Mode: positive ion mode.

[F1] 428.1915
95.0493 (21) [C6H7O+]
283.1332 (28) [C18H19O3+]
287.1280 (24) [C17H19O4+]
301.1437 (36) [C18H21O4+]
315.1230 (23) [C18H19O5+]
329.1385 (51) [C19H21O5+ loss of CH9NO4]
329.1754 (30)
333.1336 (32) [C18H21O6+ loss of C2H9NO3]
347.1494 (77) [C19H23O6+ loss of CH7NO3]
351.1443 (25) [C18H23O7+ loss of C2H7NO2]
357.1327 (26) [C20H21O6+ loss of H9NO3]
357.1706 (27)
365.1600 (46) [C19H25O7+ loss of CH5NO2]
375.1439 (71) [C20H23O7+ loss of 2 H2O + NH3]
375.1818 (39)
393.1549 (100) [C20H25O8+ loss of H2O + NH3]
393.1933 (26)
411.1652 (41) [C20H27O9+ loss of NH3]
Best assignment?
Ion C20H30NO9+, likely [M+NH4]+ of C20H26O9; structure open. It comes off at 5.6 min.

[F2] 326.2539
115.0754 (10) [C6H11O2+]
117.0911 (100) [C6H13O2+]
175.1330 (31) [C9H19O3+]
177.0907 (4)
193.1433 (7) [C9H21O4+]
203.1069 (4)
217.1225 (5)
233.1748 (7) [C12H25O4+ loss of C3H11NO2]
234.1127 (4)
245.1174 (8)
263.1281 (8)
273.1127 (6)
273.1487 (5)
291.1230 (14)
291.1591 (7)
309.1335 (18)
309.1697 (5)
309.2273 (44) [C15H33O6+ loss of NH3]
Annotation?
Ion C15H36NO6+, likely [M+NH4]+ of C15H32O6; structure open. It comes off at 5.6 min.

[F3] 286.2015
85.0286 (100) [C4H5O2+]
97.1012 (3)
107.0856 (2)
121.1013 (2)
125.0962 (19) [C8H13O+]
143.1068 (9) [C8H15O2+]
144.1020 (2)
181.1225 (2)
191.1067 (2)
205.1225 (4)
209.1170 (2)
223.1327 (3)
227.1279 (25) [C12H19O4+ loss of C3H9N]
233.1175 (4)
251.1280 (9)
268.2023 (3)
269.1384 (5)
286.2010 (32) [C15H28NO4+ (precursor)]
Identity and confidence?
acylcarnitine; CAR 8:1; C15H27NO4; [M+H]+. It comes off at 5.6 min.

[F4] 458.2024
86.0965 (29)
95.0493 (28) [C6H7O+]
103.0389 (31) [C4H7O3+]
109.0648 (27) [C7H9O+]
117.0546 (51) [C5H9O3+]
299.1280 (27) [C18H19O4+]
313.1435 (28) [C19H21O4+]
331.1542 (39) [C19H23O5+]
359.1487 (53) [C20H23O6+ loss of CH9NO4]
359.1866 (29)
363.1444 (30) [C19H23O7+ loss of C2H9NO3]
377.1601 (66) [C20H25O7+ loss of CH7NO3]
387.1431 (39) [C21H23O7+ loss of H9NO3]
387.1815 (28)
395.1733 (34)
405.1495 (75)
405.1942 (27)
423.1647 (100) [C21H27O9+ loss of H2O + NH3]
Best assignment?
The ion is C21H32NO10+. It comes off at 5.6 min.

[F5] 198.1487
83.0858 (1)
86.0965 (1)
93.0701 (1)
95.0492 (2)
95.0856 (1)
107.0855 (1)
109.1012 (5) [C8H13+ loss of C3H7NO2]
110.0965 (7) [C7H12N+ loss of C4H8O2]
111.1168 (1)
136.0217 (1)
137.0838 (1)
137.0962 (3) [C9H13O+ loss of C2H7NO]
138.0912 (3) [C8H12NO+ loss of C3H8O]
152.1435 (24) [C10H18N+ loss of CH2O2]
170.1541 (3)
180.1383 (72) [C11H18NO+ loss of H2O]
198.1489 (100) [C11H20NO2+ (precursor)]
Annotation?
The ion is C11H20NO2+. It comes off at 5.6 min.

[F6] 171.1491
83.0857 (15) [C6H11+ loss of C3H8N2O]
89.0710 (82) [C3H9N2O+ loss of C6H10]
93.0699 (1)
97.0648 (1)
100.1121 (4) [C6H14N+ loss of C3H5NO]
107.0855 (2)
111.0805 (2)
125.0961 (2)
142.1466 (2)
153.0912 (1)
171.1493 (100) [C9H19N2O+ (precursor)]
What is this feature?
Ion C9H19N2O+, likely [M+H]+ of C9H18N2O; structure open. It comes off at 5.6 min.
Chance of each structure for C9H18N2O [M+H]+: 2-amino-N-cyclohexylpropanamide, CC(N)C(=O)NC1CCCCC1: 0.08; 2-(methylamino)-N-(1-methylcyclopentyl)acetamide, CNCC(=O)NC1(C)CCCC1: 0.04; 1-Cyclohexyl-3-ethylurea, CCNC(=O)NC1CCCCC1: 0.04; other: 0.84

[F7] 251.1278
95.0492 (13) [C6H7O+]
119.0856 (9) [C9H11+]
121.0649 (10) [C8H9O+]
121.1012 (12) [C9H13+]
145.1013 (20) [C11H13+]
149.0599 (15) [C9H9O2+]
159.1170 (10) [C12H15+ loss of C2H4O4]
163.1118 (13) [C11H15O+ loss of C3H4O3]
173.0962 (15) [C12H13O+ loss of C2H6O3]
177.0548 (16) [C10H9O3+ loss of C4H10O]
187.1119 (13) [C13H15O+ loss of CH2O2 + H2O]
191.1066 (17) [C12H15O2+ loss of C2H4O2]
195.0652 (39) [C10H11O4+ loss of C4H8]
205.1224 (17) [C13H17O2+ loss of CH2O2]
215.1069 (9) [C14H15O2+ loss of 2 H2O]
233.1173 (36) [C14H17O3+ loss of H2O]
233.1525 (9)
251.1280 (100) [C14H19O4+ (precursor)]
Annotation?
The ion is C14H19O4+. It comes off at 5.7 min.

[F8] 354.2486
87.0442 (100) [C4H7O2+]
88.0394 (5)
105.0699 (5) [C8H9+]
131.0704 (23) [C6H11O3+]
219.1227 (41)
231.1382 (5)
237.1333 (12) [C10H21O6+]
245.1544 (5)
255.1382 (6)
259.1328 (4)
273.1481 (11)
291.1226 (6)
291.1588 (7)
301.1430 (13)
319.1174 (8)
319.1538 (26)
337.1272 (9)
337.1642 (20)
What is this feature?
Ion C16H36NO7+, likely [M+NH4]+ of C16H32O7; structure open. It comes off at 5.7 min.

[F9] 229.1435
81.0337 (40) [C5H5O+]
81.0701 (24) [C6H9+]
85.1013 (44) [C6H13+]
95.0492 (22) [C6H7O+]
95.0856 (24) [C7H11+]
105.0699 (19) [C8H9+]
107.0856 (15) [C8H11+]
109.1013 (24) [C8H13+]
111.0441 (15) [C6H7O2+]
113.0962 (30) [C7H13O+]
127.0390 (27) [C6H7O3+]
133.1013 (43) [C10H13+ loss of C2H8O4]
147.1170 (17) [C11H15+ loss of CH6O4]
151.1119 (58) [C10H15O+ loss of C2H6O3]
165.1275 (100) [C11H17O+ loss of CH2O2 + H2O]
193.1224 (19) [C12H17O2+ loss of 2 H2O]
211.1329 (94) [C12H19O3+ loss of H2O]
229.1436 (34) [C12H21O4+ (precursor)]
Best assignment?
Ion C12H21O4+, likely [M+H]+ of C12H20O4; structure open. It comes off at 5.7 min.

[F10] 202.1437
79.0545 (9) [C6H7+]
81.0701 (4)
83.0857 (11) [C6H11+]
93.0700 (6) [C7H9+]
97.1013 (37) [C7H13+]
100.1121 (31) [C6H14N+]
107.0856 (36) [C8H11+ loss of C2H9NO3]
124.1122 (10) [C8H14N+ loss of C2H6O3]
125.0962 (60) [C8H13O+ loss of C2H7NO2]
135.0805 (26) [C9H11O+ loss of CH9NO2]
142.1228 (31) [C8H16NO+ loss of C2H4O2]
152.1071 (13) [C9H14NO+ loss of CH6O2]
153.0911 (22) [C9H13O2+ loss of CH7NO]
167.1069 (5) [C10H15O2+ loss of H2O + NH3]
170.1177 (100) [C9H16NO2+ loss of CH4O]
171.1016 (4)
184.1332 (6) [C10H18NO2+ loss of H2O]
187.0395 (6)
Identity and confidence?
The ion is C10H20NO3+. Class: Fatty Acyls. It comes off at 5.7 min.

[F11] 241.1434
95.0855 (17) [C7H11+]
107.0855 (100) [C8H11+]
119.0856 (39) [C9H11+]
121.1012 (30) [C9H13+]
123.0804 (38) [C8H11O+]
125.0961 (78) [C8H13O+]
135.1168 (17) [C10H15+]
137.0961 (18) [C9H13O+]
145.1012 (23) [C11H13+ loss of C2H8O4]
147.0805 (26) [C10H11O+ loss of C3H10O3]
159.1170 (42) [C12H15+ loss of CH6O4]
163.1118 (78) [C11H15O+ loss of C2H6O3]
165.0911 (35) [C10H13O2+ loss of C3H8O2]
177.1274 (35) [C12H17O+ loss of CH2O2 + H2O]
181.1223 (44) [C11H17O2+ loss of C2H4O2]
205.1224 (71) [C13H17O2+ loss of 2 H2O]
223.1330 (59) [C13H19O3+ loss of H2O]
241.1433 (35) [C13H21O4+ (precursor)]
Best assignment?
The ion is C13H21O4+. It comes off at 5.7 min.

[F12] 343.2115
93.0700 (45) [C7H9+]
107.0856 (51) [C8H11+]
121.1012 (38) [C9H13+]
139.0755 (71) [C8H11O2+]
149.0963 (58) [C10H13O+]
159.1170 (47) [C12H15+]
179.1068 (100) [C11H15O2+]
195.1381 (53) [C12H19O2+]
205.1225 (94)
217.1590 (75) [C15H21O+]
221.1539 (58) [C14H21O2+]
233.1172 (64)
245.1538 (53) [C16H21O2+ loss of C2H10O4]
251.1276 (55)
261.1852 (52) [C17H25O2+ loss of CH6O4]
263.1644 (51) [C16H23O3+ loss of C2H8O3]
289.1797 (67) [C18H25O3+ loss of 3 H2O]
307.1908 (58) [C18H27O4+ loss of 2 H2O]
What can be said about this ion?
Level 4: C18H31O6+. It comes off at 5.7 min.

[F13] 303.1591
81.0701 (12) [C6H9+]
95.0856 (10) [C7H11+]
109.0649 (10) [C7H9O+]
151.0392 (27) [C8H7O3+]
161.0962 (10) [C11H13O+]
175.0753 (10) [C11H11O2+]
187.0756 (12) [C12H11O2+]
204.1466 (16)
217.0860 (12) [C13H13O3+ loss of C5H10O]
243.1373 (15) [C16H19O2+ loss of C2H4O2]
247.0968 (80) [C14H15O4+ loss of C4H8]
250.1520 (22)
257.1272 (10)
257.1544 (10) [C17H21O2+ loss of CH2O2]
268.1629 (33)
285.1218 (18)
285.1493 (47) [C18H21O3+ loss of H2O]
303.1599 (100) [C18H23O4+ (precursor)]
Identity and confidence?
The ion is C18H23O4+. It comes off at 5.7 min.

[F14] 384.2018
89.0598 (59) [C4H9O2+]
99.0805 (42) [C6H11O+]
133.0860 (55) [C6H13O3+]
257.1536 (24) [C17H21O2+]
275.1280 (24) [C16H19O4+]
285.1487 (41) [C18H21O3+ loss of CH9NO4]
303.1228 (43) [C17H19O5+ loss of C2H11NO2]
303.1593 (62) [C18H23O4+ loss of CH7NO3]
313.1436 (30) [C19H21O4+ loss of H9NO3]
321.1334 (42) [C17H21O6+ loss of C2H9NO]
321.1701 (37) [C18H25O5+ loss of CH5NO2]
331.1172 (31)
331.1543 (77) [C19H23O5+ loss of 2 H2O + NH3]
349.1277 (75)
349.1651 (100) [C19H25O6+ loss of H2O + NH3]
367.1379 (53)
367.1761 (61) [C19H27O7+ loss of NH3]
367.2322 (25)
Identity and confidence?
Ion C19H30NO7+, likely [M+NH4]+ of C19H26O7; structure open. It comes off at 5.7 min.

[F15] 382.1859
99.0442 (99) [C5H7O2+]
171.1168 (15) [C13H15+]
241.1225 (15) [C16H17O2+]
255.1383 (22) [C17H19O2+]
259.1333 (14) [C16H19O3+]
273.1488 (19) [C17H21O3+]
283.1334 (30) [C18H19O3+ loss of CH9NO4]
287.1282 (16) [C17H19O4+ loss of C2H9NO3]
301.1437 (54) [C18H21O4+ loss of CH7NO3]
305.1389 (18) [C17H21O5+ loss of C2H7NO2]
319.1544 (43) [C18H23O5+ loss of CH5NO2]
329.1386 (52) [C19H21O5+ loss of 2 H2O + NH3]
329.1757 (27)
347.1121 (14)
347.1494 (100) [C19H23O6+ loss of H2O + NH3]
347.1867 (25)
365.1600 (82) [C19H25O7+ loss of NH3]
382.1859 (20) [C19H28NO7+ (precursor)]
Identity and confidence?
The ion is C19H28NO7+. It comes off at 5.7 min.

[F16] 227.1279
86.0966 (16)
93.0700 (6) [C7H9+]
95.0856 (7) [C7H11+]
99.0441 (51) [C5H7O2+]
101.0234 (11) [C4H5O3+]
107.0856 (23) [C8H11+]
109.1013 (10) [C8H13+]
121.1012 (14) [C9H13+]
123.0805 (14) [C8H11O+]
139.1118 (23) [C9H15O+ loss of C3H4O3]
149.0963 (14) [C10H13O+ loss of C2H6O3]
163.1118 (8) [C11H15O+ loss of CH2O2 + H2O]
167.0704 (7) [C9H11O3+ loss of C3H8O]
167.1068 (13) [C10H15O2+ loss of C2H4O2]
169.0860 (16) [C9H13O3+ loss of C3H6O]
181.1224 (100) [C11H17O2+ loss of CH2O2]
191.1068 (7) [C12H15O2+ loss of 2 H2O]
227.1277 (7) [C12H19O4+ (precursor)]
Which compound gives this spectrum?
C12H19O4+ fits the precursor and fragments; [M+H]+ of C12H18O4. Structure not assigned. It comes off at 5.7 min.

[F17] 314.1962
86.0602 (5) [C4H8NO+]
98.0965 (4)
111.0442 (4)
116.1071 (10) [C6H14NO+]
121.0649 (4)
168.1383 (8) [C10H18NO+]
186.1490 (100) [C10H20NO2+]
205.1225 (4)
226.1441 (14) [C12H20NO3+ loss of C4H8O2]
233.1177 (6) [C14H17O3+ loss of C2H11NO2]
243.1385 (3)
244.1546 (21) [C12H22NO4+ loss of C4H6O]
251.1282 (5) [C14H19O4+ loss of C2H9NO]
261.1125 (5)
261.1487 (5) [C16H21O3+ loss of 2 H2O + NH3]
279.1229 (10)
279.1590 (6) [C16H23O4+ loss of H2O + NH3]
297.1335 (8)
Best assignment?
The ion is C16H28NO5+. It comes off at 5.8 min.

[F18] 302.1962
81.0701 (10) [C6H9+]
107.0856 (13) [C8H11+]
109.0649 (9) [C7H9O+]
121.1012 (10) [C9H13+]
123.0805 (23) [C8H11O+]
137.0962 (11) [C9H13O+]
165.0911 (24) [C10H13O2+]
175.1482 (14) [C13H19+]
193.0861 (9)
203.1432 (57) [C14H19O+ loss of CH9NO4]
209.1308 (12)
211.0966 (15)
221.1537 (47) [C14H21O2+ loss of CH7NO3]
231.1381 (22) [C15H19O2+ loss of H9NO3]
235.1093 (18)
249.1487 (61) [C15H21O3+ loss of 2 H2O + NH3]
267.1238 (11)
267.1592 (100) [C15H23O4+ loss of H2O + NH3]
Identity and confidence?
Ion C15H28NO5+, likely [M+NH4]+ of C15H24O5; structure open. It comes off at 5.8 min.

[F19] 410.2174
85.0286 (100) [C4H5O2+]
138.0186 (6) [C6H4NO3+]
180.1019 (8) [C10H14NO2+]
205.1224 (23) [C13H17O2+]
249.1123 (100) [C14H17O4+]
267.1226 (46) [C14H19O5+]
301.1437 (6) [C18H21O4+]
329.1383 (12) [C19H21O5+ loss of C2H11NO2]
329.1751 (7) [C20H25O4+ loss of CH7NO3]
333.1335 (24) [C18H21O6+ loss of C3H11NO]
347.1490 (10) [C19H23O6+ loss of C2H9NO]
351.1440 (67) [C18H23O7+ loss of C3H9N]
357.1329 (9)
357.1703 (8) [C21H25O5+ loss of 2 H2O + NH3]
375.1438 (21)
375.1817 (11)
393.1545 (17)
410.2192 (48) [C21H32NO7+ (precursor)]
Best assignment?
The ion is C21H32NO7+. It comes off at 5.8 min.

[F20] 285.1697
93.0700 (57) [C7H9+]
95.0856 (37) [C7H11+]
107.0856 (39) [C8H11+]
119.0856 (40) [C9H11+]
121.1012 (32) [C9H13+]
123.0805 (30) [C8H11O+]
139.0754 (92) [C8H11O2+]
165.0912 (92) [C10H13O2+]
175.1483 (36) [C13H19+]
181.1225 (79) [C11H17O2+]
183.1020 (29) [C10H15O3+]
195.1381 (68) [C12H19O2+ loss of C3H6O3]
203.1433 (68) [C14H19O+ loss of CH6O4]
211.0979 (53)
221.1538 (100) [C14H21O2+ loss of CH2O2 + H2O]
231.1382 (57) [C15H19O2+ loss of 3 H2O]
249.1497 (66)
267.1596 (79) [C15H23O4+ loss of H2O]
What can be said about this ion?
Ion C15H25O5+, likely [M+H]+ of C15H24O5; structure open. It comes off at 5.8 min.

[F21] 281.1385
107.0855 (100) [C8H11+]
109.1012 (49) [C8H13+]
125.0961 (66) [C8H13O+]
131.0856 (44) [C10H11+]
151.0754 (42) [C9H11O2+]
153.0910 (40) [C9H13O2+]
159.0806 (45) [C11H11O+]
161.0962 (43) [C11H13O+]
175.1118 (46) [C12H15O+]
177.0910 (100) [C11H13O2+]
203.1067 (80) [C13H15O2+ loss of C2H6O3]
205.0860 (40) [C12H13O3+ loss of C3H8O2]
217.1225 (60) [C14H17O2+ loss of CH2O2 + H2O]
221.1171 (88) [C13H17O3+ loss of C2H4O2]
245.1174 (67) [C15H17O3+ loss of 2 H2O]
263.1281 (93) [C15H19O4+ loss of H2O]
263.1643 (51)
281.1387 (82) [C15H21O5+ (precursor)]
Annotation?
Ion C15H21O5+, likely [M+H]+ of C15H20O5; structure open. It comes off at 5.8 min.

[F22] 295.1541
107.0855 (33) [C8H11+]
109.0648 (34) [C7H9O+]
119.0856 (32) [C9H11+]
145.1012 (36) [C11H13+]
161.0962 (34) [C11H13O+]
175.0756 (37) [C11H11O2+]
175.1119 (33) [C12H15O+]
189.1274 (37) [C13H17O+]
193.0860 (36) [C11H13O3+]
196.1696 (80)
203.1067 (37) [C13H15O2+ loss of C3H8O3]
217.1223 (51) [C14H17O2+ loss of C2H6O3]
231.1379 (62) [C15H19O2+ loss of CH2O2 + H2O]
235.1323 (36) [C14H19O3+ loss of C2H4O2]
249.1487 (47) [C15H21O3+ loss of CH2O2]
259.1331 (54) [C16H19O3+ loss of 2 H2O]
277.1437 (100) [C16H21O4+ loss of H2O]
295.1545 (83) [C16H23O5+ (precursor)]
What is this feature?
Ion C16H23O5+, likely [M+H]+ of C16H22O5; structure open. It comes off at 5.8 min.

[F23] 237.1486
119.0856 (6) [C9H11+]
121.0649 (6) [C8H9O+]
131.0857 (6) [C10H11+]
133.1013 (6) [C10H13+]
135.0806 (6) [C9H11O+]
137.0598 (6) [C8H9O2+]
149.0962 (5) [C10H13O+ loss of C4H8O2]
159.1170 (16) [C12H15+ loss of C2H6O3]
161.0963 (9) [C11H13O+ loss of C3H8O2]
163.0755 (13) [C10H11O2+ loss of C4H10O]
173.1326 (5) [C13H17+ loss of CH2O2 + H2O]
177.0912 (7) [C11H13O2+ loss of C3H8O]
177.1274 (12) [C12H17O+ loss of C2H4O2]
181.0861 (7) [C10H13O3+ loss of C4H8]
191.1066 (6) [C12H15O2+ loss of C2H6O]
201.1275 (6) [C14H17O+ loss of 2 H2O]
219.1380 (26) [C14H19O2+ loss of H2O]
237.1488 (100) [C14H21O3+ (precursor)]
Identity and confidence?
Ion C14H21O3+, likely [M+H]+ of C14H20O3; structure open. It comes off at 5.9 min.

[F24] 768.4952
81.0701 (6) [C6H9+]
86.0966 (2)
87.0442 (19) [C4H7O2+]
89.0598 (100) [C4H9O2+]
99.0442 (2)
99.0805 (15) [C6H11O+]
113.0962 (3)
117.0909 (2)
131.0704 (6) [C6H11O3+]
133.0860 (64) [C6H13O3+]
143.1068 (5) [C8H15O2+]
175.0967 (3)
177.1123 (13) [C8H17O4+]
187.1330 (2)
221.1389 (2)
283.1749 (2)
327.2021 (2)
751.4696 (2)
Best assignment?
Ion C34H74NO17+, likely [M+NH4]+ of C34H70O17; structure open. It comes off at 5.9 min.
Chance of each structure for C34H70O17 [M+NH4]+: CCC(CO)(COCCOCCOCCOCCOCCOCCOCCO)COCCOCCOCCOCCOCCOCCOCCO (in silico): 0.07; CCC(COCCOCCOCCOCCO)(COCCOCCOCCOCCOCCO)COCCOCCOCCOCCOCCO (in silico): 0.04; other: 0.89

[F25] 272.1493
79.0544 (2)
91.0542 (3)
93.0699 (3)
105.0699 (3)
107.0855 (20) [C8H11+]
119.0491 (2)
121.0648 (1)
121.1012 (7) [C9H13+]
123.0440 (1)
125.0962 (1)
131.0856 (6) [C10H11+]
135.0804 (15) [C9H11O+]
149.0962 (50) [C10H13O+]
153.0910 (9) [C9H13O2+]
159.0805 (2)
177.0910 (14) [C11H13O2+ loss of C2H9NO3]
195.1016 (100) [C11H15O3+ loss of C2H7NO2]
237.1123 (2)
Which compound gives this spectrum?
The ion is C13H22NO5+. It comes off at 5.9 min.

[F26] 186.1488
81.0701 (8) [C6H9+]
84.0446 (8) [C4H6NO+]
91.0543 (26) [C7H7+ loss of C3H13NO2]
93.0700 (23) [C7H9+ loss of C3H11NO2]
95.0856 (79) [C7H11+ loss of C3H9NO2]
100.0758 (5) [C5H10NO+ loss of C5H10O]
109.1013 (85) [C8H13+ loss of C2H7NO2]
111.0805 (5) [C7H11O+ loss of C3H9NO]
112.1122 (5) [C7H14N+ loss of C3H6O2]
119.0856 (54) [C9H11+ loss of CH9NO2]
124.1123 (4) [C8H14N+ loss of C2H6O2]
126.0551 (5)
134.0965 (18) [C9H12N+ loss of CH8O2]
136.1123 (9) [C9H14N+ loss of CH6O2]
137.0962 (100) [C9H13O+ loss of CH7NO]
154.1228 (33) [C9H16NO+ loss of CH4O]
168.1384 (10) [C10H18NO+ loss of H2O]
186.1490 (100) [C10H20NO2+ (precursor)]
What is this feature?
The ion is C10H20NO2+. It comes off at 5.9 min.

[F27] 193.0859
81.0701 (3)
91.0543 (12) [C7H7+]
93.0699 (3)
105.0699 (4)
109.0649 (2)
109.1013 (7) [C8H13+ loss of C3O3]
117.0699 (3)
119.0856 (35) [C9H11+ loss of C2H2O3]
123.0804 (2)
133.1013 (4)
137.0598 (14) [C8H9O2+ loss of C3H4O]
137.0961 (4) [C9H13O+ loss of C2O2]
147.0805 (100) [C10H11O+ loss of CH2O2]
147.1166 (2)
165.0911 (32) [C10H13O2+ loss of CO]
175.0754 (2)
175.1118 (2)
193.0858 (3) [C11H13O3+ (precursor)]
Best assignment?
The ion is C11H13O3+. It comes off at 5.9 min.

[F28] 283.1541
107.0856 (25) [C8H11+]
109.1013 (32) [C8H13+]
111.0805 (63) [C7H11O+]
127.1118 (40) [C8H15O+]
135.0804 (24) [C9H11O+]
139.0390 (25) [C7H7O3+]
163.0755 (57) [C10H11O2+]
169.1224 (30) [C10H17O2+]
191.0704 (83)
205.1224 (34) [C13H17O2+ loss of C2H6O3]
219.0655 (47)
219.1378 (27) [C14H19O2+ loss of CH2O2 + H2O]
223.1328 (67) [C13H19O3+ loss of C2H4O2]
233.1174 (25) [C14H17O3+ loss of CH6O2]
237.1481 (27) [C14H21O3+ loss of CH2O2]
247.1330 (23) [C15H19O3+ loss of 2 H2O]
265.1434 (100) [C15H21O4+ loss of H2O]
283.1547 (40) [C15H23O5+ (precursor)]
What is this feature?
The ion is C15H23O5+. It comes off at 5.9 min.

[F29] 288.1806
81.0701 (36) [C6H9+]
85.0286 (100) [C4H5O2+]
85.0650 (38) [C5H9O+]
95.0856 (41) [C7H11+]
99.0441 (37) [C5H7O2+]
121.1012 (26) [C9H13+]
153.0912 (28) [C9H13O2+]
155.1432 (28) [C10H19O+]
165.0911 (25)
189.1277 (27) [C13H17O+ loss of CH9NO4]
193.0861 (25) [C11H13O3+ loss of C3H13NO2]
195.1015 (23) [C11H15O3+ loss of C3H11NO2]
207.1381 (46) [C13H19O2+ loss of CH7NO3]
211.1329 (39) [C12H19O3+ loss of C2H7NO2]
232.1049 (27)
235.1331 (56) [C14H19O3+ loss of 2 H2O + NH3]
253.1438 (85) [C14H21O4+ loss of H2O + NH3]
271.1541 (30) [C14H23O5+ loss of NH3]
Identity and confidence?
The ion is C14H26NO5+. It comes off at 5.9 min.

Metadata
Source given for the study: environmental samples
Instrument: Q Exactive
Study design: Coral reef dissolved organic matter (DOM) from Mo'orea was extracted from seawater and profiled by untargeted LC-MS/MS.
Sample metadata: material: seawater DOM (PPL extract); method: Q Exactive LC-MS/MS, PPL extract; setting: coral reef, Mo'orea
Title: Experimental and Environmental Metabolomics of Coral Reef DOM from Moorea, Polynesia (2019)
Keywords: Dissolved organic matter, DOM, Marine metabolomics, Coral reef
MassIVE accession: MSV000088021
